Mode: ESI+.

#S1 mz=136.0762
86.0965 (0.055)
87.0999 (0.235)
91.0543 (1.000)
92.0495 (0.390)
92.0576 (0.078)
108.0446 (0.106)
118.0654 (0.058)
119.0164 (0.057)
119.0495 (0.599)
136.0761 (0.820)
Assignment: Ion formula C8H10NO+; adduct and structure open. Possibly formed in the source. Estimated probability 1.00. tR 0.4 min.
Peaks:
m/z 91.0543 C7H7+ (loss of CH3NO)
m/z 92.0495 C6H6N+ (loss of C2H4O)
m/z 108.0446 C6H6NO+ (loss of C2H4)
m/z 118.0654 C8H8N+ (loss of H2O)
m/z 119.0495 C8H7O+ (loss of NH3)
m/z 136.0761 C8H10NO+ (precursor)

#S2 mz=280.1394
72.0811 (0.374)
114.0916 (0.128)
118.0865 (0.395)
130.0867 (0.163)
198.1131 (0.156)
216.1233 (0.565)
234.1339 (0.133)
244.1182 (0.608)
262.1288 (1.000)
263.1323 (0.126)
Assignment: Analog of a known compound (CC(C)(C)C(N)C(=O)OCC(=O)C(O)C(O)C(O)CO); mass difference -14.0157, -CH2. Likely C11H21NO7, observed as [M+H]+. The link is tentative. tR 0.3 min.
Peaks:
m/z 72.0811 C4H10N+
m/z 114.0916 C6H12NO+
m/z 118.0865 C5H12NO2+
m/z 130.0867 C6H12NO2+
m/z 198.1131 C10H16NO3+ (loss of CH6O4)
m/z 216.1233 C10H18NO4+ (loss of CH2O2 + H2O)
m/z 234.1339 C10H20NO5+ (loss of CH2O2)
m/z 244.1182 C11H18NO5+ (loss of 2 H2O)
m/z 262.1288 C11H20NO6+ (loss of H2O)

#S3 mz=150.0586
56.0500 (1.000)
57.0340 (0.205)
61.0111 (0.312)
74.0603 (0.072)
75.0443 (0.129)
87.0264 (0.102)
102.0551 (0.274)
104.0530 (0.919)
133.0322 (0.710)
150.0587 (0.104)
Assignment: Neutral formula C5H11NO2S ([M+H]+); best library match Methionine, SMILES CSCCC(N)C(=O)O. Belongs to Carboxylic acids and derivatives. tR 0.3 min.
Peaks:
m/z 56.0500 C3H6N+ (loss of C2H6O2S)
m/z 61.0111 C2H5S+ (loss of C3H7NO2)
m/z 74.0603 C3H8NO+ (loss of C2H4OS)
m/z 87.0264 C4H7S+ (loss of CH5NO2)
m/z 102.0551 C4H8NO2+ (loss of CH4S)
m/z 104.0530 C4H10NS+ (loss of CH2O2)
m/z 133.0322 C5H9O2S+ (loss of NH3)
m/z 150.0587 C5H12NO2S+ (precursor)

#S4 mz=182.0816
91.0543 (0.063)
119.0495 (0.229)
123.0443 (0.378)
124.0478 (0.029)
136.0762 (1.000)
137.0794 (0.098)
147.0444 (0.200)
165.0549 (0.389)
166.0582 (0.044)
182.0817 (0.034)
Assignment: [M+H]+, C9H11NO3, NC(Cc1ccc(O)cc1)C(=O)O, Tyrosine [level 2]. Belongs to Carboxylic acids and derivatives. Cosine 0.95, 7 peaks. tR 0.3 min.
Peaks:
m/z 91.0543 C7H7+ (loss of C2H5NO3)
m/z 119.0495 C8H7O+ (loss of CH5NO2)
m/z 123.0443 C7H7O2+ (loss of C2H5NO)
m/z 136.0762 C8H10NO+ (loss of CH2O2)
m/z 147.0444 C9H7O2+ (loss of H2O + NH3)
m/z 165.0549 C9H9O3+ (loss of NH3)
m/z 182.0817 C9H12NO3+ (precursor)

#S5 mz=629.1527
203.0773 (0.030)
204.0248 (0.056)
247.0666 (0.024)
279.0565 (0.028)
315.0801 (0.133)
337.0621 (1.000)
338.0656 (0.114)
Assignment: Unassigned. tR 0.3 min.

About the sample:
Sample origin: Homo sapiens
Instrument: Q Exactive
Study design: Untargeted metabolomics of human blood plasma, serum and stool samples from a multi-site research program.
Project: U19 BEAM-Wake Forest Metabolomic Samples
